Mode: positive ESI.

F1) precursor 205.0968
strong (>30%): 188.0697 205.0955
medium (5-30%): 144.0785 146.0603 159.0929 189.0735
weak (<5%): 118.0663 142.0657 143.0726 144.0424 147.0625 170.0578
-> Tryptophan, C11H12N2O2, [M+H]+, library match (level 2). SMILES NC(Cc1c[nH]c2ccccc12)C(=O)O The spectrum does not separate it from O=C(O)CNCc1c[nH]c2ccccc12. Belongs to Organoheterocyclic compounds > Indoles and derivatives. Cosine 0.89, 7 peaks. Retention time: 1.9 min.
Peaks: m/z 146.0603 C9H8NO+ | m/z 188.0697 C11H10NO2+ | m/z 205.0955 precursor

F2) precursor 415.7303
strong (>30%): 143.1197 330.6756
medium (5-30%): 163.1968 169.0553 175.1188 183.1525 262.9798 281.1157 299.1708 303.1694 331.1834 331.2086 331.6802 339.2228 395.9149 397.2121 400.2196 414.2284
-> No confident match or formula. Retention time: 2.1 min.

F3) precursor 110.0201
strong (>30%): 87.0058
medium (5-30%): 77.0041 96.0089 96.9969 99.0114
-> No confident match or formula. Retention time: 2.5 min.

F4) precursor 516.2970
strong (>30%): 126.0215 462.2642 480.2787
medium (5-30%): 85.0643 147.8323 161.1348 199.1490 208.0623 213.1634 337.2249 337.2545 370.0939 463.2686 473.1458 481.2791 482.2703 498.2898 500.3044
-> Ion formula C26H46NO7S+; adduct and structure open. Class: Steroids and steroid derivatives. Confidence 0.99. Retention time: 4.1 min.
Peaks: m/z 85.0643 C5H9O+ | m/z 126.0215 C2H8NO3S+ | m/z 161.1348 C9H21S+ | m/z 213.1634 C16H21+ | m/z 337.2545 C21H37OS+ | m/z 480.2787 C26H42NO5S+ | m/z 498.2898 C26H44NO6S+
Chance of each structure for C26H45NO7S [M+H]+: taurohyocholic acid, CC(CCC(=O)NCCS(=O)(=O)O)C1CCC2C3C(O)C(O)C4CC(O)CCC4(C)C3CCC12C: 0.14 | CC(CCC(=O)NCCS(=O)(=O)O)C1CCC2C3(O)CCC4CC(O)CCC4(C)C3CC(O)C12C: 0.08 | other: 0.78

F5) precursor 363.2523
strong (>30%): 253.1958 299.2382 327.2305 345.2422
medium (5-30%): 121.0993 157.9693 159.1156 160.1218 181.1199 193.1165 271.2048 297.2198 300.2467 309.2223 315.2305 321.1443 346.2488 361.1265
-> Ion formula C22H35O4+; adduct and structure open. Confidence 1.00. Retention time: 4.5 min.
Peaks: m/z 159.1156 C12H15+ | m/z 253.1958 C19H25+ | m/z 271.2048 C19H27O+ | m/z 297.2198 C21H29O+ | m/z 309.2223 C22H29O+ | m/z 315.2305 C21H31O2+ | m/z 327.2305 C22H31O2+ | m/z 345.2422 C22H33O3+ | m/z 346.2488 C22H34O3+•

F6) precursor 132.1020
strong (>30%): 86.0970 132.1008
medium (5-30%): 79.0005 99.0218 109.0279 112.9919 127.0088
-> Ion C6H14NO2+, likely [M+H]+ of C6H13NO2; structure open. Class: Carboxylic acids and derivatives. Confidence 0.99. Retention time: 5.1 min.
Peaks: m/z 86.0970 C5H12N+ | m/z 132.1008 precursor
Chance of each structure for C6H13NO2 [M+H]+: Isoleucine, CCC(C)C(N)C(=O)O: 0.21 | Leucine, CC(C)CC(N)C(=O)O: 0.06 | other: 0.73

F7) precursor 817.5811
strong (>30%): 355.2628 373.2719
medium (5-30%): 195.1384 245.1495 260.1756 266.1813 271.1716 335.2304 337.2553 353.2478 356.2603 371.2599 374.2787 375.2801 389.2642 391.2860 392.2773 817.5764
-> Ion formula C48H81O10+; adduct and structure open. Class: Steroids and steroid derivatives. Confidence 1.00. Retention time: 5.2 min.
Peaks: m/z 195.1384 C12H19O2+ | m/z 353.2478 C24H33O2+ | m/z 355.2628 C24H35O2+ | m/z 373.2719 C24H37O3+ | m/z 817.5764 precursor
Chance of each structure for C24H40O5 [2M+H]+: Muricholic acid, CC(CCC(=O)O)C1CCC2C3C(O)C(O)C4CC(O)CCC4(C)C3CCC12C: 0.30 | CC(CCC(=O)O)C1CCC2C3C(O)CC4CC(O)CCC4(C)C3C(O)CC12C: 0.07 | other: 0.63

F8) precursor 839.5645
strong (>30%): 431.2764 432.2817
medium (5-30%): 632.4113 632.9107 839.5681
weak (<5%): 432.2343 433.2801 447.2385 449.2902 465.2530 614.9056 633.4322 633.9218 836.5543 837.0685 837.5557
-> Ion formula C48H80NaO10+; adduct and structure open. Confidence 0.99. Retention time: 5.4 min.
Peaks: m/z 449.2902 C26H41O6+ | m/z 839.5681 precursor

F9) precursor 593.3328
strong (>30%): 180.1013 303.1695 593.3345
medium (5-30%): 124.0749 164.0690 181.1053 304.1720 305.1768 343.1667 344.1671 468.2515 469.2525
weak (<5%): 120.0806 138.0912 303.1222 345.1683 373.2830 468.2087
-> Ion C33H45N4O6+, likely [M+H]+ of C33H44N4O6; structure open. Class: Tetrapyrroles and derivatives. Confidence 0.97. Retention time: 5.8 min.
Peaks: m/z 124.0749 C7H10NO+ | m/z 180.1013 C10H14NO2+ | m/z 303.1695 C17H23N2O3+ | m/z 343.1667 C22H21N3O+• | m/z 468.2515 C31H34NO3+ | m/z 593.3345 precursor
Chance of each structure for C33H44N4O6 [M+H]+: Urobilinogen, CCC1=C(C)C(Cc2[nH]c(Cc3[nH]c(CC4NC(=O)C(C)=C4CC)c(C)c3CCC(=O)O)c(CCC(=O)O)c2C)NC1=O: 0.47 | CCC1=C(C)C(Cc2[nH]c(Cc3[nH]c(CC4NC(=O)C(CC)=C4C)c(C)c3CCC(=O)O)c(CCC(=O)O)c2C)NC1=O: 0.14 | other: 0.39

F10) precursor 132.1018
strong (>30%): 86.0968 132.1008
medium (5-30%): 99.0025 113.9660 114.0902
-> Ion C6H14NO2+, likely [M+H]+ of C6H13NO2; structure open. Confidence 0.96. Retention time: 6.4 min.
Peaks: m/z 86.0968 C5H12N+ | m/z 132.1008 precursor
Chance of each structure for C6H13NO2 [M+H]+: Isoleucine, CCC(C)C(N)C(=O)O: 0.30 | Leucine, CC(C)CC(N)C(=O)O: 0.03 | other: 0.67

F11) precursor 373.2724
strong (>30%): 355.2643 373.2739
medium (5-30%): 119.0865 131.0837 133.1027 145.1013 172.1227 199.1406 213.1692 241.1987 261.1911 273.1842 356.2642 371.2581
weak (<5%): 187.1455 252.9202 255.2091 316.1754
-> Ion formula C24H37O3+; adduct and structure open. Class: Steroids and steroid derivatives. Confidence 0.99. Retention time: 6.5 min.
Peaks: m/z 145.1013 C11H13+ | m/z 255.2091 C19H27+ | m/z 273.1842 C18H25O2+ | m/z 355.2643 C24H35O2+ | m/z 373.2739 precursor

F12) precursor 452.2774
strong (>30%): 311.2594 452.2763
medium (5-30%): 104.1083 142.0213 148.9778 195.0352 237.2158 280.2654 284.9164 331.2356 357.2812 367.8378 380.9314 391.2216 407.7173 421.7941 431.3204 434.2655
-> Lipid: LPE 16:1 (C21H42NO7P, [M+H]+). Retention time: 6.9 min.
Peaks: m/z 434.2655 C21H41NO6P+ | m/z 452.2763 precursor

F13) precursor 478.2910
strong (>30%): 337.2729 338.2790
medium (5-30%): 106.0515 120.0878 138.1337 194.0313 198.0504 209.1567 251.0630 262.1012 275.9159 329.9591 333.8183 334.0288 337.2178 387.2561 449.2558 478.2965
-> LPE 18:2, C23H44NO7P, [M+H]+; lysophosphatidylethanolamine by its class-specific fragments. Retention time: 7.1 min.
Peaks: m/z 337.2729 C21H37O3+ | m/z 478.2965 precursor

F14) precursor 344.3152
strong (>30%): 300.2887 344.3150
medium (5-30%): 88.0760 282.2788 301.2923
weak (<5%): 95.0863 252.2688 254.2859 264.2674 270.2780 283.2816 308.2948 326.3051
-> Ion C20H42NO3+, likely [M+H]+ of C20H41NO3; structure open. Confidence 0.74. Retention time: 7.4 min.
Peaks: m/z 88.0760 C4H10NO+ | m/z 252.2688 C17H34N+ | m/z 264.2674 C18H34N+ | m/z 270.2780 C17H36NO+ | m/z 282.2788 C18H36NO+ | m/z 300.2887 C18H38NO2+ | m/z 344.3150 precursor
Chance of each structure for C20H41NO3 [M+H]+: 4-(hydroxymethyl)-2-methyl-6-tetradecyl-1,3-oxazinan-5-ol, CCCCCCCCCCCCCCC1OC(C)NC(CO)C1O: 0.10 | other: 0.90

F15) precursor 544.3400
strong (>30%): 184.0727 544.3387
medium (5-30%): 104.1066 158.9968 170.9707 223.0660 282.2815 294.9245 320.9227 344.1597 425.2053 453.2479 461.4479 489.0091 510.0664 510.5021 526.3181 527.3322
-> Level 3: LPC 20:4 | C28H50NO7P | [M+H]+. Retention time: 7.4 min.
Peaks: m/z 104.1066 C5H14NO+ | m/z 184.0727 C5H15NO4P+ | m/z 544.3387 precursor

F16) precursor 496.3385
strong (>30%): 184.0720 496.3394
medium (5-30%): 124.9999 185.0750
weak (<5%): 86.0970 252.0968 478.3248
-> Ion formula C24H51NO7P+; adduct and structure open. Class: Glycerophospholipids. Confidence 0.99. Retention time: 7.4 min.
Peaks: m/z 86.0970 C5H12N+ | m/z 124.9999 C2H6O4P+ | m/z 184.0720 C9H12O4+• | m/z 496.3394 precursor

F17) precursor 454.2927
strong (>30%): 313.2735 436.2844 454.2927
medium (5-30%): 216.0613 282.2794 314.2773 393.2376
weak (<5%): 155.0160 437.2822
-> [M+H]+ of LPE 16:0, C21H44NO7P (rule-based lipid annotation). Retention time: 7.5 min.
Peaks: m/z 282.2794 C18H36NO+ | m/z 313.2735 C19H37O3+ | m/z 393.2376 C19H38O6P+ | m/z 454.2927 precursor

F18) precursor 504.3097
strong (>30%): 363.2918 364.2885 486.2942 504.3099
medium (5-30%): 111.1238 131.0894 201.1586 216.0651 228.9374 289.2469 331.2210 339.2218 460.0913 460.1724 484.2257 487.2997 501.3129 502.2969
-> LPE 20:3, C25H46NO7P, [M+H]+; lysophosphatidylethanolamine by its class-specific fragments. Retention time: 7.6 min.
Peaks: m/z 216.0651 C12H10NO3+ | m/z 504.3099 precursor

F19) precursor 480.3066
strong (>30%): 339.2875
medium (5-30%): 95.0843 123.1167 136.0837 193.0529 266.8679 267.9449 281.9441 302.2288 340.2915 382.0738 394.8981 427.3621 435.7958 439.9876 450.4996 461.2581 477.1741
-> Fragments are those of a lysophosphatidylethanolamine. Mass fits LPE 18:1, C23H46NO7P, as [M+H]+. Retention time: 7.6 min.
Peaks: m/z 123.1167 C9H15+ | m/z 339.2875 C21H39O3+

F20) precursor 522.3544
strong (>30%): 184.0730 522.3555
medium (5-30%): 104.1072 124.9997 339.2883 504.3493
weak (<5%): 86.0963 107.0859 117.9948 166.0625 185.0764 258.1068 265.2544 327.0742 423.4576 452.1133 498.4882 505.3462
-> Level 3: LPC 18:1 | C26H52NO7P | [M+H]+. Retention time: 7.8 min.
Peaks: m/z 86.0963 C5H12N+ | m/z 104.1072 C5H14NO+ | m/z 124.9997 C2H6O4P+ | m/z 166.0625 C5H13NO3P+ | m/z 184.0730 C5H15NO4P+ | m/z 339.2883 C21H39O3+ | m/z 522.3555 precursor

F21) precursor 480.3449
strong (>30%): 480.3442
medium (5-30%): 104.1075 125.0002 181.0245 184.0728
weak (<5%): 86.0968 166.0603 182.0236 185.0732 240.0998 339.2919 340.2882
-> Ion C24H51NO6P+, likely [M+H]+ of C24H50NO6P; structure open. Class: Glycerophospholipids. Confidence 0.99. Retention time: 7.8 min.
Peaks: m/z 86.0968 C5H12N+ | m/z 104.1075 C5H14NO+ | m/z 125.0002 C2H6O4P+ | m/z 184.0728 C5H15NO4P+ | m/z 240.0998 C8H19NO5P+ | m/z 480.3442 precursor

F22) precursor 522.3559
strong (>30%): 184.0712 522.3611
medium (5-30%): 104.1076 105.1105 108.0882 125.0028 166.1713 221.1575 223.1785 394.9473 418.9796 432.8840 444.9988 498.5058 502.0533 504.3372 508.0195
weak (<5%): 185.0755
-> Unassigned. Retention time: 7.9 min.

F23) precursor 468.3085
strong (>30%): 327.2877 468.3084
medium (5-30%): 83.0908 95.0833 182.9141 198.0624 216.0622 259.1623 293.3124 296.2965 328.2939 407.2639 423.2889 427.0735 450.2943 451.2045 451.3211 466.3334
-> Lipid: LPE 17:0 (C22H46NO7P, [M+H]+). Retention time: 8.0 min.
Peaks: m/z 216.0622 C5H15NO6P+ | m/z 327.2877 C20H39O3+ | m/z 468.3084 precursor

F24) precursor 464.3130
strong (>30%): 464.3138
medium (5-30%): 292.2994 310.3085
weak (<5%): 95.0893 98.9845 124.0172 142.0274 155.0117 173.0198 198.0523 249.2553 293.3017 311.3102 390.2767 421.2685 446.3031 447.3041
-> Ion C23H47NO6P+, likely [M+H]+ of C23H46NO6P; structure open. Class: Glycerophospholipids. Confidence 0.98. Retention time: 8.0 min.
Peaks: m/z 173.0198 C3H10O6P+ | m/z 198.0523 C5H13NO5P+ | m/z 292.2994 C20H38N+ | m/z 310.3085 C20H40NO+ | m/z 390.2767 C20H41NO4P+ | m/z 446.3031 C23H45NO5P+ | m/z 464.3138 precursor
Chance of each structure for C23H46NO6P [M+H]+: CCCCCC=CCC=CCCCCCCCCNCCOP(=O)(O)OCC(O)CO (in silico): 0.14 | other: 0.86

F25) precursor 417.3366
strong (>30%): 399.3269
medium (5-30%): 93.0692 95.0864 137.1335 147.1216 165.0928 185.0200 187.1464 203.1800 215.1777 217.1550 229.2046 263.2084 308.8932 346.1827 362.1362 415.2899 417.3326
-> Ion formula C27H45O3+; adduct and structure open. Class: Steroids and steroid derivatives. Confidence 0.93. Retention time: 8.1 min.
Peaks: m/z 93.0692 C7H9+ | m/z 203.1800 C15H23+ | m/z 399.3269 C27H43O2+ | m/z 417.3326 precursor
Chance of each structure for C27H44O3 [M+H]+: 7-keto-25-hydroxycholesterol, CC(CCCC(C)(C)O)C1CCC2C3C(=O)C=C4CC(O)CCC4(C)C3CCC12C: 0.08 | DHCEO, CC(C)CCCC(C)C1CCC2C3=CC(=O)C4(O)CC(O)CCC4(C)C3CCC21C: 0.03 | other: 0.89

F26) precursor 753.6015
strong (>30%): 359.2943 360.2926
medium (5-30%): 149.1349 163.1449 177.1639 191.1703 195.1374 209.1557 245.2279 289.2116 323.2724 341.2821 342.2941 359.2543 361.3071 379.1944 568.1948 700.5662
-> Ion formula C48H81O6+; adduct and structure open. Confidence 0.99. Retention time: 8.2 min.
Peaks: m/z 177.1639 C13H21+ | m/z 195.1374 C12H19O2+ | m/z 323.2724 C24H35+ | m/z 341.2821 C24H37O+ | m/z 359.2943 C24H39O2+

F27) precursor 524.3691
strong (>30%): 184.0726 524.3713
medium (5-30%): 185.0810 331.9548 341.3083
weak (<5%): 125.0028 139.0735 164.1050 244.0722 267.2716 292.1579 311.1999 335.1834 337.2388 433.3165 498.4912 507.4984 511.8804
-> Ion formula C26H55NO7P+; adduct and structure open. Class: Glycerophospholipids. Confidence 1.00. Retention time: 8.3 min.
Peaks: m/z 184.0726 C5H15NO4P+ | m/z 185.0810 C9H13O4+ | m/z 341.3083 C24H39N+• | m/z 524.3713 precursor

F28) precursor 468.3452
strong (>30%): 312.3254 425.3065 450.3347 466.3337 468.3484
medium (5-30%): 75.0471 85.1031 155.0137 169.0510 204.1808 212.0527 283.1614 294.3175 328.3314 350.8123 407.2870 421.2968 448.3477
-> Not annotated. Retention time: 8.6 min.

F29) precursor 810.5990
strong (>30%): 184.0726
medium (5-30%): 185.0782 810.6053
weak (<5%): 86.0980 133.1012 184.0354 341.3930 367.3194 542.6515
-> phosphatidylcholine; PC 38:4; C46H84NO8P; [M+H]+. Sum composition; the individual chains are not resolved. Retention time: 9.0 min.
Peaks: m/z 184.0726 C5H15NO4P+ | m/z 810.6053 precursor

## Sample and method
Sample origin: Mus musculus
Acquired on: maXis
Treatment: high-fat diet
Time: 11 months
Extract: ethanol-water (9:1)
Health: NASH, obesity, HCC
Genotype: wild type
Material: feces
Antibiotics: none
Strain: C57Bl/6
Method: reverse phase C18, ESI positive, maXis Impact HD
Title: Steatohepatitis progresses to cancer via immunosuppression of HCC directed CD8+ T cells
